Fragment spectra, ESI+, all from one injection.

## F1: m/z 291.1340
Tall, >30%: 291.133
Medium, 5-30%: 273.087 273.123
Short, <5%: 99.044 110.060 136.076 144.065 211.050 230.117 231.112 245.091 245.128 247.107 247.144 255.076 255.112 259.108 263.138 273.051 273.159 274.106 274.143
The ion is C15H19N2O4+. RT = 423 s.
Peak formulas, by exact mass: 291.133 C15H19N2O4+ precursor; 273.123 C15H17N2O3+; 259.108 C14H15N2O3+; 247.144 C14H19N2O2+; 247.107 C13H15N2O3+; 245.128 C14H17N2O2+; 231.112 C13H15N2O2+; 230.117 C14H16NO2+; 211.050 C12H7N2O2+; 144.065 C6H10NO3+; 136.076 C8H10NO+; 110.060 C6H8NO+; 99.044 C5H7O2+

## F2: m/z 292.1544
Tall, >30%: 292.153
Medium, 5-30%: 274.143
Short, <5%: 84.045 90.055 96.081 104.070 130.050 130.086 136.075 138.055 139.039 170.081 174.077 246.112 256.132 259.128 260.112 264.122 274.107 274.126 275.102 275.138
The ion is C16H22NO4+. RT = 422 s.
Peak formulas, by exact mass: 292.153 C16H22NO4+ precursor; 274.143 C16H20NO3+; 246.112 C14H16NO3+; 174.077 C7H12NO4+; 170.081 C8H12NO3+; 139.039 C7H7O3+; 138.055 C7H8NO2+; 136.075 C8H10NO+; 130.086 C6H12NO2+; 130.050 C5H8NO3+; 104.070 C4H10NO2+; 96.081 C6H10N+; 90.055 C3H8NO2+; 84.045 C4H6NO+

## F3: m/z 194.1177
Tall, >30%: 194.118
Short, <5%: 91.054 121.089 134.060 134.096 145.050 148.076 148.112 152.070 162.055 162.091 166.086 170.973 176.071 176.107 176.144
The ion is C11H16NO2+. RT = 423 s.
Peak formulas, by exact mass: 194.118 C11H16NO2+ precursor; 176.107 C11H14NO+; 166.086 C9H12NO2+; 162.091 C10H12NO+; 152.070 C8H10NO2+; 148.112 C10H14N+; 148.076 C9H10NO+; 134.096 C9H12N+; 134.060 C8H8NO+; 121.089 C8H11N+•; 91.054 C7H7+

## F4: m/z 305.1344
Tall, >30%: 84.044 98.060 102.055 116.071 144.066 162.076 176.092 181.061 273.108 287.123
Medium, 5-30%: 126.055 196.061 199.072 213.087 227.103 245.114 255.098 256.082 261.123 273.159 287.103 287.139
Ion C12H21N2O7+, likely [M+H]+ of C12H20N2O7; structure open. Class: Carboxylic acids and derivatives. RT = 430 s.
Peak formulas, by exact mass: 287.123 C12H19N2O6+; 273.108 C11H17N2O6+; 256.082 C11H14NO6+; 255.098 C11H15N2O5+; 245.114 C10H17N2O5+; 227.103 C10H15N2O4+; 213.087 C9H13N2O4+; 199.072 C8H11N2O4+; 196.061 C9H10NO4+; 176.092 C7H14NO4+; 162.076 C6H12NO4+; 144.066 C6H10NO3+; 126.055 C6H8NO2+; 116.071 C5H10NO2+; 102.055 C4H8NO2+; 98.060 C5H8NO+; 84.044 C4H6NO+

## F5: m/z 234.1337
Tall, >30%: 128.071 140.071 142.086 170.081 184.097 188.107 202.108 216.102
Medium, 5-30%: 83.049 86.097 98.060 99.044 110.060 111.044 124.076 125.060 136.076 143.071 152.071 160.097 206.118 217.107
Ion C10H20NO5+, likely [M+H]+ of C10H19NO5; structure open. Class: Organooxygen compounds. RT = 429 s.
Peak formulas, by exact mass: 217.107 C10H17O5+; 202.108 C9H16NO4+; 184.097 C9H14NO3+; 170.081 C8H12NO3+; 160.097 C7H14NO3+; 152.071 C8H10NO2+; 143.071 C7H11O3+; 142.086 C7H12NO2+; 140.071 C7H10NO2+; 136.076 C8H10NO+; 128.071 C6H10NO2+; 125.060 C7H9O2+; 124.076 C7H10NO+; 111.044 C6H7O2+; 110.060 C6H8NO+; 99.044 C5H7O2+; 98.060 C5H8NO+; 86.097 C5H12N+; 83.049 C5H7O+

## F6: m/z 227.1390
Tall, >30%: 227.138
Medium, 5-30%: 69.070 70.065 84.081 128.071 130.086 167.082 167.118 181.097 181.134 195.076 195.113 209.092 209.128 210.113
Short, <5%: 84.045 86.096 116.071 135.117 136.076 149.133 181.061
Ion C11H19N2O3+, likely [M+H]+ of C11H18N2O3; structure open. RT = 413 s.
Peak formulas, by exact mass: 227.138 C11H19N2O3+ precursor; 210.113 C11H16NO3+; 209.128 C11H17N2O2+; 195.113 C10H15N2O2+; 181.134 C10H17N2O+; 181.097 C9H13N2O2+; 167.118 C9H15N2O+; 167.082 C8H11N2O2+; 136.076 C8H10NO+; 135.117 C10H15+; 130.086 C6H12NO2+; 128.071 C6H10NO2+; 116.071 C5H10NO2+; 86.096 C5H12N+; 84.081 C5H10N+; 84.045 C4H6NO+; 70.065 C4H8N+; 69.070 C5H9+

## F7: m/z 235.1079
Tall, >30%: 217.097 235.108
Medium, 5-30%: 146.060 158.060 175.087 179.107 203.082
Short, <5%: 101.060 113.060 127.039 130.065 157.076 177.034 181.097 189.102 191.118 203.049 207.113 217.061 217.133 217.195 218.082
The ion is C12H15N2O3+. RT = 422 s.
Peak formulas, by exact mass: 235.108 C12H15N2O3+ precursor; 218.082 C12H12NO3+; 217.097 C12H13N2O2+; 207.113 C11H15N2O2+; 203.082 C11H11N2O2+; 191.118 C11H15N2O+; 189.102 C11H13N2O+; 181.097 C9H13N2O2+; 179.107 C11H15O2+; 175.087 C10H11N2O+; 158.060 C10H8NO+; 157.076 C10H9N2+; 146.060 C9H8NO+; 130.065 C9H8N+; 127.039 C6H7O3+; 113.060 C6H9O2+; 101.060 C5H9O2+

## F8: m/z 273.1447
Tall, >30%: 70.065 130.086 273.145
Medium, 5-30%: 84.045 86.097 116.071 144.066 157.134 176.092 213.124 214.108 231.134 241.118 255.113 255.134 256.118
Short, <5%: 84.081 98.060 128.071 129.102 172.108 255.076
Ion C12H21N2O5+, likely [M+H]+ of C12H20N2O5; structure open. Class: Carboxylic acids and derivatives. RT = 421 s.
Chance of each structure for C12H20N2O5 [M+H]+: COC(=O)C(N)CCC(=O)N1CCCC1C(=O)OC (in silico) 0.17; other 0.83
Peak formulas, by exact mass: 273.145 C12H21N2O5+ precursor; 256.118 C12H18NO5+; 255.134 C12H19N2O4+; 241.118 C11H17N2O4+; 231.134 C10H19N2O4+; 214.108 C10H16NO4+; 213.124 C10H17N2O3+; 176.092 C7H14NO4+; 157.134 C8H17N2O+; 144.066 C6H10NO3+; 130.086 C6H12NO2+; 129.102 C6H13N2O+; 116.071 C5H10NO2+; 86.097 C5H12N+; 84.045 C4H6NO+; 70.065 C4H8N+

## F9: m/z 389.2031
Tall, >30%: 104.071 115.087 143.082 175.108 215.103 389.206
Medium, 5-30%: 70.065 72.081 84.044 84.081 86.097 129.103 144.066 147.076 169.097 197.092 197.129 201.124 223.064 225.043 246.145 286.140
Ion C16H29N4O7+, likely [M+H]+ of C16H28N4O7; structure open. RT = 414 s.
Peak formulas, by exact mass: 389.206 C16H29N4O7+ precursor; 286.140 C12H20N3O5+; 246.145 C10H20N3O4+; 215.103 C9H15N2O4+; 201.124 C9H17N2O3+; 197.129 C10H17N2O2+; 197.092 C9H13N2O3+; 175.108 C7H15N2O3+; 169.097 C8H13N2O2+; 147.076 C5H11N2O3+; 144.066 C6H10NO3+; 143.082 C6H11N2O2+; 129.103 C6H13N2O+; 115.087 C5H11N2O+; 104.071 C4H10NO2+; 86.097 C5H12N+; 84.081 C5H10N+; 84.044 C4H6NO+; 72.081 C4H10N+; 70.065 C4H8N+

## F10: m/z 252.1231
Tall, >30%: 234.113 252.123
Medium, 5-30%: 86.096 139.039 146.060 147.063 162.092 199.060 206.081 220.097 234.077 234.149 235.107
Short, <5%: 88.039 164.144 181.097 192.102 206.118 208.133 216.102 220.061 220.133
Ion C13H18NO4+, likely [M+H]+ of C13H17NO4; structure open. RT = 427 s.
Peak formulas, by exact mass: 252.123 C13H18NO4+ precursor; 234.113 C13H16NO3+; 220.097 C12H14NO3+; 216.102 C13H14NO2+; 208.133 C12H18NO2+; 206.118 C12H16NO2+; 206.081 C11H12NO3+; 192.102 C11H14NO2+; 164.144 C11H18N+; 162.092 C10H12NO+; 146.060 C9H8NO+; 139.039 C7H7O3+; 88.039 C3H6NO2+; 86.096 C5H12N+

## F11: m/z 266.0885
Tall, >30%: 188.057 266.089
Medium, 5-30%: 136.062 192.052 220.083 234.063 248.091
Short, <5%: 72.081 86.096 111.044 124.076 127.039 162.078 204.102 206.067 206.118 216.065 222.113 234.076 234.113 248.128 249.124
Ion C10H12N5O4+, likely [M+H]+ of C10H11N5O4; structure open. Class: Carboxylic acids and derivatives. RT = 426 s.
Chance of each structure for C10H11N5O4 [M+H]+: COC(=O)CC(Nc1ncnc2nc[nH]c12)C(=O)O (in silico) 0.10; 2-(7H-purin-6-ylamino)pentanedioic acid, O=C(O)CCC(Nc1ncnc2nc[nH]c12)C(=O)O 0.04; other 0.86
Peak formulas, by exact mass: 266.089 C10H12N5O4+ precursor; 234.063 C9H8N5O3+; 220.083 C9H10N5O2+; 192.052 C7H6N5O2+; 188.057 C8H6N5O+; 162.078 C7H8N5+; 136.062 C5H6N5+; 124.076 C7H10NO+; 111.044 C6H7O2+

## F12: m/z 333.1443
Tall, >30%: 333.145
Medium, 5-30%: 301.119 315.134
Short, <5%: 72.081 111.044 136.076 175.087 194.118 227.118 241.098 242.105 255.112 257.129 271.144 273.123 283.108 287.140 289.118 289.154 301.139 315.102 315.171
Ion C17H21N2O5+, likely [M+H]+ of C17H20N2O5; structure open. RT = 427 s.
Peak formulas, by exact mass: 333.145 C17H21N2O5+ precursor; 315.134 C17H19N2O4+; 301.119 C16H17N2O4+; 289.154 C16H21N2O3+; 289.118 C15H17N2O4+; 287.140 C16H19N2O3+; 283.108 C16H15N2O3+; 273.123 C15H17N2O3+; 271.144 C16H19N2O2+; 257.129 C15H17N2O2+; 227.118 C14H15N2O+; 175.087 C10H11N2O+; 136.076 C8H10NO+; 111.044 C6H7O2+

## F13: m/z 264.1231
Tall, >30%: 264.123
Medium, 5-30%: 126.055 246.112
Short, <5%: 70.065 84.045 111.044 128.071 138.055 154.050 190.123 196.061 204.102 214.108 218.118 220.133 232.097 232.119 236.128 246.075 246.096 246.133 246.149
The ion is C14H18NO4+. RT = 427 s.
Peak formulas, by exact mass: 264.123 C14H18NO4+ precursor; 246.112 C14H16NO3+; 236.128 C13H18NO3+; 232.097 C13H14NO3+; 220.133 C13H18NO2+; 218.118 C13H16NO2+; 214.108 C10H16NO4+; 204.102 C12H14NO2+; 196.061 C9H10NO4+; 190.123 C12H16NO+; 154.050 C7H8NO3+; 138.055 C7H8NO2+; 128.071 C6H10NO2+; 126.055 C6H8NO2+; 111.044 C6H7O2+; 84.045 C4H6NO+; 70.065 C4H8N+

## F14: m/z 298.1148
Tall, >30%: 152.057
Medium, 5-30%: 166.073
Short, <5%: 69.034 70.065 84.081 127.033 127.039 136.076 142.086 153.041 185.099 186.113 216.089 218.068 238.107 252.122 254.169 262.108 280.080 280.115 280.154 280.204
The ion is C11H16N5O5+. RT = 414 s.
Peak formulas, by exact mass: 166.073 C6H8N5O+; 152.057 C5H6N5O+

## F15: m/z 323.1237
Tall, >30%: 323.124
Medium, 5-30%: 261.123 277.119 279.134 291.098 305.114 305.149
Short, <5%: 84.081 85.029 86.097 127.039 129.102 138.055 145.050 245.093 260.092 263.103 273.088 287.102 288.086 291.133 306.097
The ion is C15H19N2O6+. RT = 424 s.
Peak formulas, by exact mass: 323.124 C15H19N2O6+ precursor; 306.097 C15H16NO6+; 305.114 C15H17N2O5+; 291.098 C14H15N2O5+; 288.086 C15H14NO5+; 287.102 C15H15N2O4+; 279.134 C14H19N2O4+; 277.119 C14H17N2O4+; 273.088 C14H13N2O4+; 263.103 C13H15N2O4+; 261.123 C14H17N2O3+; 260.092 C14H14NO4+; 245.093 C13H13N2O3+; 145.050 C6H9O4+; 138.055 C7H8NO2+; 129.102 C6H13N2O+; 127.039 C6H7O3+; 86.097 C5H12N+; 85.029 C4H5O2+; 84.081 C5H10N+

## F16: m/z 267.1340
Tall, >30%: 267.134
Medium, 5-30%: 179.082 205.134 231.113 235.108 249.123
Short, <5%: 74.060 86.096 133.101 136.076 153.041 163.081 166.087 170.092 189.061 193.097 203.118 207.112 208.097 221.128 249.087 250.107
Ion C13H19N2O4+, likely [M+H]+ of C13H18N2O4; structure open. RT = 430 s.
Peak formulas, by exact mass: 267.134 C13H19N2O4+ precursor; 250.107 C13H16NO4+; 249.123 C13H17N2O3+; 235.108 C12H15N2O3+; 231.113 C13H15N2O2+; 221.128 C12H17N2O2+; 208.097 C11H14NO3+; 207.112 C11H15N2O2+; 205.134 C12H17N2O+; 203.118 C12H15N2O+; 193.097 C10H13N2O2+; 179.082 C9H11N2O2+; 166.087 C9H12NO2+; 136.076 C8H10NO+; 133.101 C10H13+; 86.096 C5H12N+; 74.060 C3H8NO+

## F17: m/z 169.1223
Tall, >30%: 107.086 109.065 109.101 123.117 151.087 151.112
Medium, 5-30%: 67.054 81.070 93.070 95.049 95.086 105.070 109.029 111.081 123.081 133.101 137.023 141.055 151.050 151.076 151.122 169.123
Ion C10H17O2+, likely [M+H]+ of C10H16O2; structure open. RT = 417 s.
Peak formulas, by exact mass: 169.123 C10H17O2+ precursor; 151.112 C10H15O+; 133.101 C10H13+; 123.117 C9H15+; 123.081 C8H11O+; 111.081 C7H11O+; 109.101 C8H13+; 109.065 C7H9O+; 107.086 C8H11+; 105.070 C8H9+; 95.086 C7H11+; 95.049 C6H7O+; 93.070 C7H9+; 81.070 C6H9+; 67.054 C5H7+

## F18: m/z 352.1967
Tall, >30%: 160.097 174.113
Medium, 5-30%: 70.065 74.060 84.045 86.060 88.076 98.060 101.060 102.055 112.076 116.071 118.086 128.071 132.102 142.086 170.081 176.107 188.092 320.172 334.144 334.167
Ion C15H30NO8+, likely [M+H]+ of C15H29NO8; structure open. Class: Organooxygen compounds. RT = 414 s.
Peak formulas, by exact mass: 188.092 C8H14NO4+; 176.107 C11H14NO+; 174.113 C8H16NO3+; 170.081 C8H12NO3+; 160.097 C7H14NO3+; 142.086 C7H12NO2+; 132.102 C6H14NO2+; 128.071 C6H10NO2+; 118.086 C5H12NO2+; 116.071 C5H10NO2+; 112.076 C6H10NO+; 102.055 C4H8NO2+; 101.060 C5H9O2+; 98.060 C5H8NO+; 88.076 C4H10NO+; 86.060 C4H8NO+; 84.045 C4H6NO+; 74.060 C3H8NO+; 70.065 C4H8N+

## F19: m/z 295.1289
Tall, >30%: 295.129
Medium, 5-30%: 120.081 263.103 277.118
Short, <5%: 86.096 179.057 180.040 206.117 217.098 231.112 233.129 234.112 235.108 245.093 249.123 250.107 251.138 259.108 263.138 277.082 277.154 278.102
Ion C14H19N2O5+, likely [M+H]+ of C14H18N2O5; structure open. RT = 429 s.
Chance of each structure for C14H18N2O5 [M+H]+: NC(=O)CCC(NC(Cc1ccccc1)C(=O)O)C(=O)O 0.13; Aspartame, COC(=O)C(Cc1ccccc1)NC(=O)C(N)CC(=O)O 0.07; other 0.80
Peak formulas, by exact mass: 295.129 C14H19N2O5+ precursor; 278.102 C14H16NO5+; 277.118 C14H17N2O4+; 263.103 C13H15N2O4+; 259.108 C14H15N2O3+; 250.107 C13H16NO4+; 249.123 C13H17N2O3+; 245.093 C13H13N2O3+; 235.108 C12H15N2O3+; 234.112 C13H16NO3+; 233.129 C13H17N2O2+; 231.112 C13H15N2O2+; 217.098 C12H13N2O2+; 206.117 C12H16NO2+; 120.081 C8H10N+; 86.096 C5H12N+

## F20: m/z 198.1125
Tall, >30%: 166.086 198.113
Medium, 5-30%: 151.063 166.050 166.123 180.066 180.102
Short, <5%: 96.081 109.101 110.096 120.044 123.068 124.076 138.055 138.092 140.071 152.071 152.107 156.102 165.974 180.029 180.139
Ion C10H16NO3+, likely [M+H]+ of C10H15NO3; structure open. RT = 426 s.
Peak formulas, by exact mass: 198.113 C10H16NO3+ precursor; 180.102 C10H14NO2+; 166.086 C9H12NO2+; 96.081 C6H10N+

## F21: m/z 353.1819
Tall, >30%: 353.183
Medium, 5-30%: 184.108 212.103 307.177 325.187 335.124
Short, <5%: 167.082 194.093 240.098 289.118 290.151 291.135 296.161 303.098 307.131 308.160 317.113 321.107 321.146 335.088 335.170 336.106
The ion is C16H25N4O5+. RT = 428 s.
Peak formulas, by exact mass: 353.183 C16H25N4O5+ precursor; 325.187 C15H25N4O4+; 308.160 C15H22N3O4+; 307.177 C15H23N4O3+; 296.161 C14H22N3O4+; 290.151 C15H20N3O3+; 240.098 C10H14N3O4+; 212.103 C9H14N3O3+; 184.108 C8H14N3O2+; 167.082 C8H11N2O2+

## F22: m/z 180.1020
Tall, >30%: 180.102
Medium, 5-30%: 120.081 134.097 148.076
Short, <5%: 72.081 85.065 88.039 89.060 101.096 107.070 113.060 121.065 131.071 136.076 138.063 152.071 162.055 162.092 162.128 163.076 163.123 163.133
Ion C10H14NO2+, likely [M+H]+ of C10H13NO2; structure open. RT = 416 s.
Peak formulas, by exact mass: 180.102 C10H14NO2+ precursor; 163.076 C10H11O2+; 162.092 C10H12NO+; 152.071 C8H10NO2+; 148.076 C9H10NO+; 136.076 C8H10NO+; 134.097 C9H12N+; 121.065 C8H9O+; 120.081 C8H10N+; 113.060 C6H9O2+; 88.039 C3H6NO2+; 85.065 C5H9O+; 72.081 C4H10N+

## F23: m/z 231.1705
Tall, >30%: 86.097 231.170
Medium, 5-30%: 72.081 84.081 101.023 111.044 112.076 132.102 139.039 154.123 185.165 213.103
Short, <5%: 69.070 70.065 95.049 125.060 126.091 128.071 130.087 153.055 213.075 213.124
Ion C11H23N2O3+, likely [M+H]+ of C11H22N2O3; structure open. Class: Carboxylic acids and derivatives. RT = 420 s.
Peak formulas, by exact mass: 231.170 C11H23N2O3+ precursor; 185.165 C10H21N2O+; 154.123 C9H16NO+; 132.102 C6H14NO2+; 130.087 C6H12NO2+; 112.076 C6H10NO+; 111.044 C6H7O2+; 101.023 C4H5O3+; 86.097 C5H12N+; 84.081 C5H10N+; 72.081 C4H10N+; 69.070 C5H9+

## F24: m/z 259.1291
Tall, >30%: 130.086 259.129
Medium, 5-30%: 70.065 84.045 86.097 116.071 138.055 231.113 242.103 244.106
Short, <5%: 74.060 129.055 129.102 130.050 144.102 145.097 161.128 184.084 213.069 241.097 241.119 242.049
The ion is C11H19N2O5+. Class: Carboxylic acids and derivatives. RT = 422 s.
Peak formulas, by exact mass: 259.129 C11H19N2O5+ precursor; 244.106 C10H16N2O5+•; 242.103 C11H16NO5+; 161.128 C7H17N2O2+; 144.102 C7H14NO2+; 138.055 C7H8NO2+; 130.086 C6H12NO2+; 130.050 C5H8NO3+; 116.071 C5H10NO2+; 86.097 C5H12N+; 84.045 C4H6NO+; 74.060 C3H8NO+; 70.065 C4H8N+

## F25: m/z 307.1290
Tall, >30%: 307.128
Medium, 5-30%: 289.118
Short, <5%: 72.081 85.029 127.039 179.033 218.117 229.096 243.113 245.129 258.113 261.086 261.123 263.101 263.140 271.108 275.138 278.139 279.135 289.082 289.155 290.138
The ion is C15H19N2O5+. RT = 416 s.
Peak formulas, by exact mass: 307.128 C15H19N2O5+ precursor; 289.118 C15H17N2O4+; 279.135 C14H19N2O4+; 271.108 C15H15N2O3+; 263.140 C14H19N2O3+; 261.123 C14H17N2O3+; 245.129 C14H17N2O2+; 243.113 C14H15N2O2+; 229.096 C13H13N2O2+; 218.117 C13H16NO2+; 179.033 C9H7O4+; 127.039 C6H7O3+; 85.029 C4H5O2+; 72.081 C4H10N+

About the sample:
Source given for the study: environmental samples
Method: laboratory 24
Material: algae extract 45% in marine DOM
Extract: PPL solid-phase extraction
Dataset: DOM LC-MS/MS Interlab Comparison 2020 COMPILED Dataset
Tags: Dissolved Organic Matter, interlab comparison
